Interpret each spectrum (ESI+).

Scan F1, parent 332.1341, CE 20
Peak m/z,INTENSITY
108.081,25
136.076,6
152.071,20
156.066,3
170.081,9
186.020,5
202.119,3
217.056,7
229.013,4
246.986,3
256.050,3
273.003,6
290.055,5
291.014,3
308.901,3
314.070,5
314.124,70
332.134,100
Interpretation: C14H22NO8+; most likely C14H21NO8 as [M+H]+. No structure assigned.
Peak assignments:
108.081 C7H10N+
136.076 C8H10NO+ (loss of C6H12O7)
152.071 C8H10NO2+ (loss of C6H12O6)
156.066 C7H10NO3+ (loss of C7H12O5)
170.081 C8H12NO3+ (loss of C6H10O5)
314.124 C14H20NO7+ (loss of H2O)
332.134 precursor
Chance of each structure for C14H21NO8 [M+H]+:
Cc1ncc(COCC2OC(O)C(O)C(O)C2O)c(CO)c1O: 0.07
Pyridoxine + O-Hex, Cc1ncc(COC2OC(CO)C(O)C(O)C2O)c(CO)c1O: 0.07
something else: 0.86

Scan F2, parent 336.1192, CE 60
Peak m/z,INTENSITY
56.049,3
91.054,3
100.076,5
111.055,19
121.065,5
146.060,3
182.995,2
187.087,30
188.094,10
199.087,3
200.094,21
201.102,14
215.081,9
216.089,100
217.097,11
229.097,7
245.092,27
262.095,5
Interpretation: C15H18N3O6+; most likely C15H17N3O6 as [M+H]+. No structure assigned.
Peak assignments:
100.076 C5H10NO+
111.055 C5H7N2O+
121.065 C8H9O+
187.087 C11H11N2O+ (loss of C4H7NO5)
188.094 C11H12N2O+•
200.094 C12H12N2O+•
201.102 C12H13N2O+ (loss of C3H5NO5)
215.081 C12H11N2O2+ (loss of C3H7NO4)
216.089 C12H12N2O2+•
217.097 C12H13N2O2+ (loss of C3H5NO4)
229.097 C13H13N2O2+ (loss of C2H5NO4)
245.092 C13H13N2O3+ (loss of C2H5NO3)

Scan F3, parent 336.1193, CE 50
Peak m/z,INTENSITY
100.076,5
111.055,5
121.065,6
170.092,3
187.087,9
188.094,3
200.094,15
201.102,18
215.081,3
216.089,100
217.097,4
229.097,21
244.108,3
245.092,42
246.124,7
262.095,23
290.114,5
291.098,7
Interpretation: C15H18N3O6+; most likely C15H17N3O6 as [M+H]+. No structure assigned.
Peak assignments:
100.076 C5H10NO+
111.055 C5H7N2O+
121.065 C8H9O+
187.087 C11H11N2O+ (loss of C4H7NO5)
200.094 C12H12N2O+•
201.102 C12H13N2O+ (loss of C3H5NO5)
216.089 C12H12N2O2+•
217.097 C12H13N2O2+ (loss of C3H5NO4)
229.097 C13H13N2O2+ (loss of C2H5NO4)
245.092 C13H13N2O3+ (loss of C2H5NO3)
246.124 C13H16N3O2+ (loss of C2H2O4)
262.095 C13H14N2O4+•
290.114 C14H16N3O4+ (loss of CH2O2)
291.098 C14H15N2O5+ (loss of CH3NO)

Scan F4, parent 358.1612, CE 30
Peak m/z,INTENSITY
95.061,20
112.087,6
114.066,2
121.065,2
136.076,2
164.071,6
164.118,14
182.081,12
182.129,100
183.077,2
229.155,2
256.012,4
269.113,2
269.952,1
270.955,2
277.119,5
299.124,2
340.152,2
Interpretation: Tentative composition C15H24N3O7+.
Peak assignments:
95.061 C5H7N2+
112.087 C5H10N3+
164.071 C9H10NO2+ (loss of C6H14N2O5)
164.118 C9H14N3+ (loss of C6H10O7)
182.081 C9H12NO3+ (loss of C6H12N2O4)
182.129 C9H16N3O+ (loss of C6H8O6)
277.119 C14H17N2O4+ (loss of CH7NO3)

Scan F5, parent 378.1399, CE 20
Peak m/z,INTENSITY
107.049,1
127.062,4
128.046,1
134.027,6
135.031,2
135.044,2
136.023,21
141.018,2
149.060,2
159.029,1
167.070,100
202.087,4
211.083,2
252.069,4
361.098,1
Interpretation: C15H24NO10+; most likely C15H20O10 as [M+NH4]+. No structure assigned. Class: Organooxygen compounds.
Peak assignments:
167.070 C9H11O3+
Chance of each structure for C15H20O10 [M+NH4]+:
3-Methoxy-4-hydroxyphenylglycol glucuronide, COc1cc(C(O)CO)ccc1OC1OC(C(=O)O)C(O)C(O)C1O: 0.13
something else: 0.87

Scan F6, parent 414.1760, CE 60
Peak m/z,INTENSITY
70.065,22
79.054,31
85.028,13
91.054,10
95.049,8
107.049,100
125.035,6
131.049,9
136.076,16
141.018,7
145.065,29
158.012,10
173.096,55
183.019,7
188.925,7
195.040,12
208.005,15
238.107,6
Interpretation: The ion is C19H28NO9+.
Peak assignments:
79.054 C6H7+
85.028 C4H5O2+
91.054 C7H7+
95.049 C6H7O+
107.049 C7H7O+
131.049 C9H7O+
141.018 C6H5O4+
145.065 C10H9O+
173.096 C12H13O+
238.107 C12H16NO4+ (loss of C7H12O5)

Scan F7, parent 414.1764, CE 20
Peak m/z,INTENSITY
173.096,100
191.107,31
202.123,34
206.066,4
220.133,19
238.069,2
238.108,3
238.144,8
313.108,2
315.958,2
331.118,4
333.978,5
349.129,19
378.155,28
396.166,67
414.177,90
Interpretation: The ion is C19H28NO9+. Class: Organooxygen compounds.
Peak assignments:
173.096 C12H13O+
191.107 C12H15O2+
202.123 C13H16NO+
206.066 C7H12NO6+
220.133 C13H18NO2+ (loss of C6H10O7)
238.144 C13H20NO3+ (loss of C6H8O6)
349.129 C18H21O7+ (loss of CH7NO2)
378.155 C19H24NO7+ (loss of 2 H2O)
396.166 C19H26NO8+ (loss of H2O)
414.177 precursor

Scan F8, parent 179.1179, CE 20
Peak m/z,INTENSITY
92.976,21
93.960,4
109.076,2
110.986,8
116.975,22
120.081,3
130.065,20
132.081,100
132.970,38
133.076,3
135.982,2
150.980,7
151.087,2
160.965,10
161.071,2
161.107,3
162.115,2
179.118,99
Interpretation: The ion is C10H15N2O+.
Peak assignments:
130.065 C9H8N+ (loss of CH7NO)
132.081 C9H10N+ (loss of CH5NO)
179.118 precursor

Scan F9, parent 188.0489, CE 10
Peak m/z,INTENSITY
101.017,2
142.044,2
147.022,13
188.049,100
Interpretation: The ion is C6H10N3O2S+.
Peak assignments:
101.017 C3H5N2S+ (loss of C3H5NO2)
142.044 C5H8N3S+ (loss of CH2O2)
147.022 C4H7N2O2S+ (loss of C2H3N)
188.049 precursor

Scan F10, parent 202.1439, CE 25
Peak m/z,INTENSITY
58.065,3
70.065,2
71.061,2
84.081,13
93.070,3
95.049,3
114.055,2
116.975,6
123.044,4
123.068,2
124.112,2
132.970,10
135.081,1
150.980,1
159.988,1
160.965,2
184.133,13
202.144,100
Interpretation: The ion is C10H20NO3+.
Peak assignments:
58.065 C3H8N+ (loss of C7H12O3)
70.065 C4H8N+ (loss of C6H12O3)
84.081 C5H10N+ (loss of C5H10O3)
93.070 C7H9+ (loss of C3H11NO3)
95.049 C6H7O+ (loss of C4H13NO2)
114.055 C5H8NO2+ (loss of C5H12O)
123.068 C7H9NO+•
124.112 C8H14N+ (loss of C2H6O3)
135.081 C9H11O+ (loss of CH9NO2)
184.133 C10H18NO2+ (loss of H2O)
202.144 precursor

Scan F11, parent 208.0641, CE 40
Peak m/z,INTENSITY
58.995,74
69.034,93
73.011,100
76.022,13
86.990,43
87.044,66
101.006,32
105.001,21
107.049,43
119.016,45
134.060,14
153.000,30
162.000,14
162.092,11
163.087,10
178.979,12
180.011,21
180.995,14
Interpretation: C7H14NO4S+; most likely C7H13NO4S as [M+H]+. No structure assigned. Class: Carboxylic acids and derivatives.
Peak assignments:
58.995 C2H3S+ (loss of C5H11NO4)
69.034 C4H5O+ (loss of C3H9NO3S)
73.011 C3H5S+ (loss of C4H9NO4)
76.022 C2H6NS+ (loss of C5H8O4)
86.990 C3H3OS+ (loss of C4H11NO3)
87.044 C4H7O2+ (loss of C3H7NO2S)
101.006 C4H5OS+ (loss of C3H9NO3)
105.001 C3H5O2S+ (loss of C4H9NO2)
107.049 C7H7O+ (loss of H7NO3S)
119.016 C4H7O2S+ (loss of C3H7NO2)

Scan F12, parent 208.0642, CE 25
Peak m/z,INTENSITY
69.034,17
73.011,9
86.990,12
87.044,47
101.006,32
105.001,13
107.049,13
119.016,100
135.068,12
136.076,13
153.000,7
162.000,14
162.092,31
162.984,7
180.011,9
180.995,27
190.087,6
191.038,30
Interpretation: The ion is C7H14NO4S+. Class: Carboxylic acids and derivatives.
Peak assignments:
69.034 C4H5O+ (loss of C3H9NO3S)
73.011 C3H5S+ (loss of C4H9NO4)
86.990 C3H3OS+ (loss of C4H11NO3)
87.044 C4H7O2+ (loss of C3H7NO2S)
101.006 C4H5OS+ (loss of C3H9NO3)
105.001 C3H5O2S+ (loss of C4H9NO2)
107.049 C7H7O+ (loss of H7NO3S)
119.016 C4H7O2S+ (loss of C3H7NO2)
191.038 C7H11O4S+ (loss of NH3)

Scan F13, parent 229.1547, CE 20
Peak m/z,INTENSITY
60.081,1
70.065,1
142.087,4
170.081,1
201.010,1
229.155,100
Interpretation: C11H21N2O3+; most likely C11H20N2O3 as [M+H]+. No structure assigned. Class: Carboxylic acids and derivatives.
Peak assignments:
60.081 C3H10N+ (loss of C8H11NO3)
70.065 C4H8N+ (loss of C7H13NO3)
142.087 C7H12NO2+ (loss of C4H9NO)
170.081 C8H12NO3+ (loss of C3H9N)
229.155 precursor

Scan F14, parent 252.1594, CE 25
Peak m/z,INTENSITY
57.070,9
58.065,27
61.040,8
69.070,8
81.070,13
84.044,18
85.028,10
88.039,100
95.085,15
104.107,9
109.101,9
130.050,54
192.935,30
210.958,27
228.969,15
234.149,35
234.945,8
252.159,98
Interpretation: Tentative composition C14H22NO3+.
Peak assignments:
57.070 C4H9+ (loss of C10H13NO3)
58.065 C3H8N+ (loss of C11H14O3)
69.070 C5H9+ (loss of C9H13NO3)
81.070 C6H9+ (loss of C8H13NO3)
84.044 C4H6NO+ (loss of C10H16O2)
85.028 C4H5O2+ (loss of C10H17NO)
88.039 C3H6NO2+ (loss of C11H16O)
95.085 C7H11+ (loss of C7H11NO3)
104.107 C5H14NO+ (loss of C9H8O2)
109.101 C8H13+ (loss of C6H9NO3)
130.050 C5H8NO3+ (loss of C9H14)
234.149 C14H20NO2+ (loss of H2O)
252.159 precursor

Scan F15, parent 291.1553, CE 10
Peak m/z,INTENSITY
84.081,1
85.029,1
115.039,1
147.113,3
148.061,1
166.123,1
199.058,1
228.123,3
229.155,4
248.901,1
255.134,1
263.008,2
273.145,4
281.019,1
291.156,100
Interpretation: Tentative composition C12H23N2O6+.
Peak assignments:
84.081 C5H10N+
85.029 C4H5O2+
115.039 C5H7O3+ (loss of C7H16N2O3)
147.113 C6H15N2O2+ (loss of C6H8O4)
148.061 C5H10NO4+ (loss of C7H13NO2)
166.123 C10H16NO+ (loss of C2H7NO5)
228.123 C11H18NO4+ (loss of CH5NO2)
229.155 C11H21N2O3+ (loss of CH2O3)
255.134 C12H19N2O4+ (loss of 2 H2O)
273.145 C12H21N2O5+ (loss of H2O)
291.156 precursor

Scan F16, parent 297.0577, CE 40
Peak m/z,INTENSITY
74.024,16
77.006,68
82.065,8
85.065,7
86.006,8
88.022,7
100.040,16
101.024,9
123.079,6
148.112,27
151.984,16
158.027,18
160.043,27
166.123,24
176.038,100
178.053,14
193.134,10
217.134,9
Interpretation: C9H17N2O5S2+; most likely C9H16N2O5S2 as [M+H]+. No structure assigned. Class: Carboxylic acids and derivatives.
Peak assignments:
74.024 C2H4NO2+
77.006 C2H5OS+
82.065 C5H8N+
85.065 C5H9O+
86.006 C3H4NS+
88.022 C3H6NS+
100.040 C4H6NO2+ (loss of C5H11NO3S2)
101.024 C4H5O3+ (loss of C5H12N2O2S2)
151.984 C3H6NO2S2+ (loss of C6H11NO3)
158.027 C6H8NO2S+ (loss of C3H9NO3S)
160.043 C6H10NO2S+ (loss of C3H7NO3S)
176.038 C6H10NO3S+ (loss of C3H7NO2S)
178.053 C6H12NO3S+ (loss of C3H5NO2S)
Chance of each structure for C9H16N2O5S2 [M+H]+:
NC(CSSCCNC(=O)CCC(=O)O)C(=O)O (in silico): 0.10
something else: 0.90

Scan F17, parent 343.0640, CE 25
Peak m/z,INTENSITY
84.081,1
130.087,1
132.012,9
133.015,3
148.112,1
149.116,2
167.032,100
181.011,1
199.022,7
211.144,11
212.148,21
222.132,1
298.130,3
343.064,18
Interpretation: C12H16NaO10+; most likely C12H16O10 as [M+Na]+. No structure assigned.
Peak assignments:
167.032 C6H8NaO4+ (loss of C6H8O6)
199.022 C6H8NaO6+ (loss of C6H8O4)
343.064 precursor

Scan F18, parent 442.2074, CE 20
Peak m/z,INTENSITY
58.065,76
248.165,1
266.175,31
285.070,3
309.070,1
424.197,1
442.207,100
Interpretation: Tentative composition C21H32NO9+.
Peak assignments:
58.065 C3H8N+
266.175 C15H24NO3+ (loss of C6H8O6)
442.207 precursor

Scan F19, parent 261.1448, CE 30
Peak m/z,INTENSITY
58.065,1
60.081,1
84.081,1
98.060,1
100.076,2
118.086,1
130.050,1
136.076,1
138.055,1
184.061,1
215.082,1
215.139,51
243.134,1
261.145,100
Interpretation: C11H21N2O5+; most likely C11H20N2O5 as [M+H]+. No structure assigned. Class: Carboxylic acids and derivatives.
Peak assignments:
215.139 C10H19N2O3+ (loss of CH2O2)
261.145 precursor

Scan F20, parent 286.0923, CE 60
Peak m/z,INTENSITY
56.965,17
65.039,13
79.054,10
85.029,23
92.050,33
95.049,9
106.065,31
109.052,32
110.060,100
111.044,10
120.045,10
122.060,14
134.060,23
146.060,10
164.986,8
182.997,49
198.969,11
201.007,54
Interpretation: C12H16NO7+; most likely C12H15NO7 as [M+H]+. No structure assigned.
Peak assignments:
65.039 C5H5+
79.054 C6H7+
85.029 C4H5O2+
92.050 C6H6N+ (loss of C6H10O7)
95.049 C6H7O+ (loss of C6H9NO6)
106.065 C7H8N+ (loss of C5H8O7)
109.052 C6H7NO+•
110.060 C6H8NO+ (loss of C6H8O6)
111.044 C6H7O2+ (loss of C6H9NO5)
120.045 C7H6NO+ (loss of C5H10O6)
122.060 C7H8NO+ (loss of C5H8O6)
134.060 C8H8NO+ (loss of C4H8O6)
146.060 C9H8NO+ (loss of C3H8O6)
Chance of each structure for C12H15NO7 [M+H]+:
Nc1ccccc1OC1OC(C(=O)O)C(O)C(O)C1O: 0.26
Nc1ccc(OC2OC(C(=O)O)C(O)C(O)C2O)cc1: 0.10
something else: 0.64

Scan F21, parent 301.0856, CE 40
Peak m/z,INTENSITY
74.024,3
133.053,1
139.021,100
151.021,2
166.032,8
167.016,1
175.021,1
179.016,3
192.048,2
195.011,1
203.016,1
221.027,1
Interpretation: C12H17N2O5S+; most likely C12H16N2O5S as [M+H]+. No structure assigned.
Peak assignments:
139.021 C7H7OS+ (loss of C5H10N2O4)
166.032 C8H8NOS+ (loss of C4H9NO4)

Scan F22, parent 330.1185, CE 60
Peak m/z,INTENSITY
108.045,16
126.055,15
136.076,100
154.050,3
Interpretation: The ion is C14H20NO8+.
Peak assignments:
108.045 C6H6NO+
126.055 C6H8NO2+
136.076 C8H10NO+ (loss of C6H10O7)

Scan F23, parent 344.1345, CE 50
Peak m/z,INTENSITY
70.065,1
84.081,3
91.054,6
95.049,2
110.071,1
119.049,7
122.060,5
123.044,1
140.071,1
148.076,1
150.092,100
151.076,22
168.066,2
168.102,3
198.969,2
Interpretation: The ion is C15H22NO8+. Class: Organooxygen compounds.
Peak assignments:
91.054 C7H7+
119.049 C8H7O+
122.060 C7H8NO+
150.092 C9H12NO+ (loss of C6H10O7)
151.076 C9H11O2+ (loss of C6H11NO6)

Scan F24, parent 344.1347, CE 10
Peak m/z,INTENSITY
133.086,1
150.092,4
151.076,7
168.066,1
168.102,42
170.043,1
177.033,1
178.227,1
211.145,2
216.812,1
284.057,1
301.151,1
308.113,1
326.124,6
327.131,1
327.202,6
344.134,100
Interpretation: The ion is C15H22NO8+. Class: Organooxygen compounds.
Peak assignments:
150.092 C9H12NO+ (loss of C6H10O7)
151.076 C9H11O2+ (loss of C6H11NO6)
168.102 C9H14NO2+ (loss of C6H8O6)
326.124 C15H20NO7+ (loss of H2O)
344.134 precursor
Chance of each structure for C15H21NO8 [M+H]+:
CNCC(O)c1cccc(OC2OC(C(=O)O)C(O)C(O)C2O)c1: 0.10
something else: 0.90

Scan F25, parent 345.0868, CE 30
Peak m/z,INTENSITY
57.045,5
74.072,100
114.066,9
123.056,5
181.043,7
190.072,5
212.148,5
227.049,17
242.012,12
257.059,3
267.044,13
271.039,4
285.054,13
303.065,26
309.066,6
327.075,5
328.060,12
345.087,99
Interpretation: Ion C12H17N4O6S+; neutral C12H16N4O6S, RDBE 7; structure open.
Peak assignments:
57.045 C2H5N2+
114.066 C4H8N3O+
123.056 C6H7N2O+
181.043 C8H9N2OS+ (loss of C4H8N2O5)
227.049 C9H11N2O3S+ (loss of C3H6N2O3)
242.012 C9H8NO5S+ (loss of C3H9N3O)
267.044 C11H11N2O4S+ (loss of CH6N2O2)
285.054 C11H13N2O5S+ (loss of CH4N2O)
303.065 C11H15N2O6S+ (loss of CH2N2)
309.066 C12H13N4O4S+ (loss of 2 H2O)
328.060 C12H14N3O6S+ (loss of NH3)
345.087 precursor

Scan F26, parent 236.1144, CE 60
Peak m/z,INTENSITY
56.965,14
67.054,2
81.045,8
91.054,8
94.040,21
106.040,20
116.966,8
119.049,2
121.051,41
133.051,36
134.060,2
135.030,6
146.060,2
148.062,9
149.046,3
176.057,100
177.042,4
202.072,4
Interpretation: The ion is C10H14N5O2+.
Peak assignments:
81.045 C4H5N2+ (loss of C6H9N3O2)
91.054 C7H7+ (loss of C3H7N5O2)
94.040 C4H4N3+ (loss of C6H10N2O2)
106.040 C5H4N3+ (loss of C5H10N2O2)
121.051 C5H5N4+ (loss of C5H9NO2)
133.051 C6H5N4+ (loss of C4H9NO2)
135.030 C5H3N4O+ (loss of C5H11NO)
148.062 C6H6N5+ (loss of C4H8O2)
176.057 C7H6N5O+ (loss of C3H8O)

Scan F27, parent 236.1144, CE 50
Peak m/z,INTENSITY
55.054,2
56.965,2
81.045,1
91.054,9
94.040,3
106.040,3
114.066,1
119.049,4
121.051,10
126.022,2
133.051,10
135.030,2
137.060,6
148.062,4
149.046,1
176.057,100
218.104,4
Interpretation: The ion is C10H14N5O2+.
Peak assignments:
91.054 C7H7+ (loss of C3H7N5O2)
121.051 C5H5N4+ (loss of C5H9NO2)
133.051 C6H5N4+ (loss of C4H9NO2)
148.062 C6H6N5+ (loss of C4H8O2)
176.057 C7H6N5O+ (loss of C3H8O)
218.104 C10H12N5O+ (loss of H2O)

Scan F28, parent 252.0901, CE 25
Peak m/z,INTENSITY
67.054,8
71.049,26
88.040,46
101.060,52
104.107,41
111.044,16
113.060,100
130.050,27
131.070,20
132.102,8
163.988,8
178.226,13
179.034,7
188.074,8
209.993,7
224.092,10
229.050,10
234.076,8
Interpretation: C9H18NO5S+; most likely C9H17NO5S as [M+H]+. No structure assigned.
Peak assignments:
67.054 C5H7+ (loss of C4H11NO5S)
71.049 C4H7O+ (loss of C5H11NO4S)
88.040 C3H6NO2+ (loss of C6H12O3S)
101.060 C5H9O2+ (loss of C4H9NO3S)
104.107 C5H14NO+ (loss of C4H4O4S)
111.044 C6H7O2+ (loss of C3H11NO3S)
113.060 C6H9O2+ (loss of C3H9NO3S)
130.050 C5H8NO3+ (loss of C4H10O2S)
131.070 C6H11O3+ (loss of C3H7NO2S)
132.102 C6H14NO2+ (loss of C3H4O3S)
188.074 C8H14NO2S+ (loss of CH2O2 + H2O)

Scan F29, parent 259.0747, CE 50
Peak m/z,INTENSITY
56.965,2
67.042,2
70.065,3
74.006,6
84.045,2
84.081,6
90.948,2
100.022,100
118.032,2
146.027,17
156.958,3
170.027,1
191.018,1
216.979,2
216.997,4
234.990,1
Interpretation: The ion is C10H15N2O4S+. Class: Carboxylic acids and derivatives.
Peak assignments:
74.006 C2H4NS+ (loss of C8H11NO4)
84.081 C5H10N+ (loss of C5H5NO4S)
100.022 C4H6NS+ (loss of C6H9NO4)
146.027 C5H8NO2S+ (loss of C5H7NO2)

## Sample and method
Organism listed for the study: Homo sapiens
Title: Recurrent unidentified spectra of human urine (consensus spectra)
